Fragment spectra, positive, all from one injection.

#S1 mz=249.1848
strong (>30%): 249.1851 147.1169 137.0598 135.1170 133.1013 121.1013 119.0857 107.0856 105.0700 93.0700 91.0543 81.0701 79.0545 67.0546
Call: Composition C16H25O2+; not identified further. tR 3.6 min.

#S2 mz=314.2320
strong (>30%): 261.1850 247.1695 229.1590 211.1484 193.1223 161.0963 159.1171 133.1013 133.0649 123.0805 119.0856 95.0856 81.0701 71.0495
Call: Ion C17H32NO4+, likely [M+NH4]+ of C17H28O4; structure open. tR 3.7 min.

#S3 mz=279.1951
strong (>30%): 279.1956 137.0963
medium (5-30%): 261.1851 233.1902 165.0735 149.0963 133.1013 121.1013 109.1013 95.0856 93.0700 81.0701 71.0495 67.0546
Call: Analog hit: FA 18:3;O | [M+H-H2O]+ | delta +1.9793 | +O -CH2. Ion formula C17H27O3+. The formula is firmer than the structure. tR 3.8 min.

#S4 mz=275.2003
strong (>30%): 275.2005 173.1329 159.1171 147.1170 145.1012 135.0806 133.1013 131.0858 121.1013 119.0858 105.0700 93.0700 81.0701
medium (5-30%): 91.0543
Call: Composition C18H27O2+; not identified further. Likely class: Prenol lipids. tR 3.8 min.

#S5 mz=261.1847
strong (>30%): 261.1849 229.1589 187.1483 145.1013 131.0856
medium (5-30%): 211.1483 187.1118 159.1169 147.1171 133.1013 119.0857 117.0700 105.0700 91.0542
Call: Composition C17H25O2+; not identified further. tR 4.0 min.

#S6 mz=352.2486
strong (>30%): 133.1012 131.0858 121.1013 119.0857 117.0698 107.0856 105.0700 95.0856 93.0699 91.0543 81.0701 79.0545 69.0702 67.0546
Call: Ion C20H34NO4+, likely [M+NH4]+ of C20H30O4; structure open. tR 4.0 min.

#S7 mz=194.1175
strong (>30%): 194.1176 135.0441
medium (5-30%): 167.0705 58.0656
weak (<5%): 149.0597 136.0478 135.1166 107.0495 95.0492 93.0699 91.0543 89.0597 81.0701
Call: Composition C11H16NO2+; not identified further. tR 4.0 min.
Chance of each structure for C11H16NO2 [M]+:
  (4-carboxyphenyl)methyl-trimethylazanium, C[N+](C)(C)Cc1ccc(C(=O)O)cc1 30%
  other 70%

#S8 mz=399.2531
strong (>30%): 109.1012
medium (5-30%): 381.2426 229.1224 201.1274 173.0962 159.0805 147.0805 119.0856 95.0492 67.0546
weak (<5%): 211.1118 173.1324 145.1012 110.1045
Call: Composition C25H35O4+; not identified further. Likely class: Prenol lipids. tR 4.0 min.

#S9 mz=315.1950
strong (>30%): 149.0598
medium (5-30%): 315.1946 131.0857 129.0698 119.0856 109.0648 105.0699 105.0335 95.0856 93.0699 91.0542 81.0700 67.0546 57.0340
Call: Composition C20H27O3+; not identified further. tR 4.0 min.

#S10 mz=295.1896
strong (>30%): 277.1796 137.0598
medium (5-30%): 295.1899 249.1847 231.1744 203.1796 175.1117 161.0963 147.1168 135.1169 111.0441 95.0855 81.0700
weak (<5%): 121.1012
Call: Composition C17H27O4+; not identified further. tR 4.0 min.

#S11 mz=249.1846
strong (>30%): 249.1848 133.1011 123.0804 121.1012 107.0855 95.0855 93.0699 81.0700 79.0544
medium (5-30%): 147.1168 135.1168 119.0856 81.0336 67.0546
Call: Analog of FA 18:4; mass difference -28.0313, -C2H4. So [M+H]+ of C16H24O2. Suggests C2H4 fewer (chain two carbons shorter). Treat the relationship as a lead only. tR 4.1 min.

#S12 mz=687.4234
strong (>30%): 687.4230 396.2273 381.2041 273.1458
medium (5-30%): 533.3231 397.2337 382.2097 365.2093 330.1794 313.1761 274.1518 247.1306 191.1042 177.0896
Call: Not annotated. tR 4.1 min.

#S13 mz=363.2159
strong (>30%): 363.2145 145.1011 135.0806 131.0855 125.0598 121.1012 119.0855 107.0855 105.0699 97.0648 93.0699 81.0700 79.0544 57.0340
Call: Ion C21H31O5+, likely [M+H]+ of C21H30O5; structure open. tR 4.2 min.

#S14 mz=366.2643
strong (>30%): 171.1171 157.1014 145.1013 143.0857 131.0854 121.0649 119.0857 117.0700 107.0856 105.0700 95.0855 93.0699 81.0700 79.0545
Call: Composition C21H36NO4+; not identified further. tR 4.2 min.

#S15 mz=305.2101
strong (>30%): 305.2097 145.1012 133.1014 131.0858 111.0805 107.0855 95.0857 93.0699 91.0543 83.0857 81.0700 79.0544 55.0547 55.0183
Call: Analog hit: FA 18:3;O2 | [M+H-H2O]+ | delta +12.0000 | +C. Ion formula C19H29O3+. The scaffold is a hypothesis. tR 4.2 min.

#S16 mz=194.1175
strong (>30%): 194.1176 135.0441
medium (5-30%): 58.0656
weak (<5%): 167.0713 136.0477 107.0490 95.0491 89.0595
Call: Composition C11H16NO2+; not identified further. tR 4.2 min.
Chance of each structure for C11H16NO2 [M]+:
  (4-carboxyphenyl)methyl-trimethylazanium, C[N+](C)(C)Cc1ccc(C(=O)O)cc1 30%
  other 70%

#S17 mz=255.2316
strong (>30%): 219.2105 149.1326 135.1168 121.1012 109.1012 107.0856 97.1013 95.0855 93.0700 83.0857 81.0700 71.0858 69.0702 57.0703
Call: Composition C16H31O2+; not identified further. Likely class: Fatty Acyls. tR 4.2 min.

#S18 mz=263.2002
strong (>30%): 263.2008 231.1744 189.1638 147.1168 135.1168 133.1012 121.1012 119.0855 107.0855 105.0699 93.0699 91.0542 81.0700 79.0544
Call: Composition C17H27O2+; not identified further. tR 4.2 min.

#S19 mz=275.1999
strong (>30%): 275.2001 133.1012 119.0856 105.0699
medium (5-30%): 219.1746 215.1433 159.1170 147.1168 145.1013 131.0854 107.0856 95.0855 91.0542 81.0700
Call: Composition C18H27O2+; not identified further. tR 4.3 min.

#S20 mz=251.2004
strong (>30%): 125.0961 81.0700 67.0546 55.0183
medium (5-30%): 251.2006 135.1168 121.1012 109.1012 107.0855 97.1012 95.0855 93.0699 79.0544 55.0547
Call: Composition C16H27O2+; not identified further. tR 4.3 min.

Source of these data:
Source given for the study: environmental samples
Instrument: Q Exactive
Preparation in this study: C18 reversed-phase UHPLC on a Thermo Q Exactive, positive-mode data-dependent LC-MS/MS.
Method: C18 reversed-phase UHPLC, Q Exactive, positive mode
Title: EMP 500 Metabolomics
MassIVE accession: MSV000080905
